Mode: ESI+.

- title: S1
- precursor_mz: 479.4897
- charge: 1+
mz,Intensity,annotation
97.095,0.08,
158.951,0.05,
186.222,0.66,C12H28N+
187.225,0.08,
268.216,0.04,
268.300,1.00,C18H38N+
269.253,0.04,
269.306,0.16,
343.224,0.05,
476.474,0.05,
479.489,0.62,C31H63N2O+ precursor
Call: Likely formula C31H62N2O ([M+H]+, ion C31H63N2O+). tR 9.6 min.
Ranked candidates for C31H62N2O [M+H]+: CCCCCCCCC=CCCCCCCCCNC(=O)NCCCCCCCCCCCC (in silico) 0.18; none of these 0.82

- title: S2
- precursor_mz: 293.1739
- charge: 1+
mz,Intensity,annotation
135.046,0.11,C8H7O2+
149.023,0.23,C8H5O3+
150.027,0.04,
163.041,1.00,C9H7O3+
164.037,0.11,
Call: Likely formula C17H24O4 ([M+H]+, ion C17H25O4+). Class: Benzene and substituted derivatives. tR 6.6 min.

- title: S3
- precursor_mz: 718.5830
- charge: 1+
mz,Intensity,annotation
184.074,1.00,C12H10NO+
256.265,0.05,C16H34NO+
264.266,0.10,
282.278,0.21,C18H36NO+
300.289,0.23,C18H38NO2+
318.297,0.13,C18H40NO3+
520.509,0.06,C34H66NO2+
538.517,0.33,C34H68NO3+
539.520,0.13,
556.529,0.16,C34H70NO4+
557.528,0.07,
Call: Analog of HexCer 36:0;O4; mass difference -44.0262, -C2H4O. Ion C40H80NO9+, neutral C40H79NO9. The formula is firmer than the structure. tR 8.3 min.

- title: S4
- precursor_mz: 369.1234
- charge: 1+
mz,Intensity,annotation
153.070,0.12,C12H9+
165.070,0.38,C13H9+
166.079,0.57,
167.078,0.15,
178.080,0.09,
181.104,0.14,
196.091,0.11,
228.097,0.09,
241.102,0.08,
243.061,0.09,
251.051,0.10,
256.120,0.14,
261.068,0.32,
279.080,0.25,
301.139,0.11,
327.075,0.32,C18H16O4P+
353.094,0.22,C20H18O4P+
369.123,1.00,C21H22O4P+ precursor
Call: Likely formula C21H21O4P ([M+H]+, ion C21H22O4P+). Class: Organic phosphoric acids and derivatives. tR 6.7 min.
Ranked candidates for C21H21O4P [M+H]+: Tri-o-tolyl phosphate, Cc1ccccc1OP(=O)(Oc1ccccc1C)Oc1ccccc1C 0.30; Tri-m-Tolyl Phosphate, Cc1cccc(OP(=O)(Oc2cccc(C)c2)Oc2cccc(C)c2)c1 0.15; Tris(4-methylphenyl) phosphate, Cc1ccc(OP(=O)(Oc2ccc(C)cc2)Oc2ccc(C)cc2)cc1 0.14; Cc1ccc(OP(=O)(Oc2cccc(C)c2)Oc2cccc(C)c2)cc1 0.07; (3-methylphenyl) bis(4-methylphenyl) phosphate, Cc1ccc(OP(=O)(Oc2ccc(C)cc2)Oc2cccc(C)c2)cc1 0.05; none of these 0.29

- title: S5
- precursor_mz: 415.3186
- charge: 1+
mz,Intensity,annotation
133.101,0.10,C10H13+
145.102,0.23,C11H13+
147.118,0.15,C11H15+
159.118,0.20,C12H15+
171.119,0.12,
173.134,0.12,C13H17+
185.132,0.10,C14H17+
199.148,0.17,C15H19+
213.164,0.27,C16H21+
215.180,0.11,C16H23+
227.180,0.18,C17H23+
241.195,0.12,C18H25+
254.205,0.13,
255.209,0.20,C19H27+
289.214,0.11,C19H29O2+
303.229,0.10,C20H31O2+
397.308,1.00,C27H41O2+
398.311,0.27,
Call: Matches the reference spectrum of trihydroxycholestanoic acid. Formula C27H46O5, ion [M+H-2H2O]+, structure CC(CCCC(C)C1CCC2C3C(O)CC4CC(O)CCC4(C)C3CC(O)C12C)C(=O)O. (Lipids and lipid-like molecules / Steroids and steroid derivatives). tR 5.7 min.

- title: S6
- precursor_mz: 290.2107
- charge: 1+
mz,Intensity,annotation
178.087,1.00,C10H12NO2+
179.092,0.15,
234.150,0.33,C14H20NO2+
235.144,0.05,
Call: The ion is C18H28NO2+. tR 5.7 min.

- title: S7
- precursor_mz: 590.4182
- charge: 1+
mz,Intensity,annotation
104.108,0.16,C5H14NO+
184.073,1.00,C5H15NO4P+
301.141,0.24,
313.168,0.07,
315.093,0.04,
315.159,0.41,
316.155,0.07,
590.422,0.06,C31H61NO7P+ precursor
Call: Level 3: LPC 23:2 | C31H60NO7P | [M+H]+. tR 6.7 min.

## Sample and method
Source given for the study: animalia
Mass spectrometer: maXis
Preparation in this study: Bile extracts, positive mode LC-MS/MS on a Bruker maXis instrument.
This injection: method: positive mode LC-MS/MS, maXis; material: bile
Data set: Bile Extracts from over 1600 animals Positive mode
Tags: Bile Acids, Animals, Bile Salts
Accession: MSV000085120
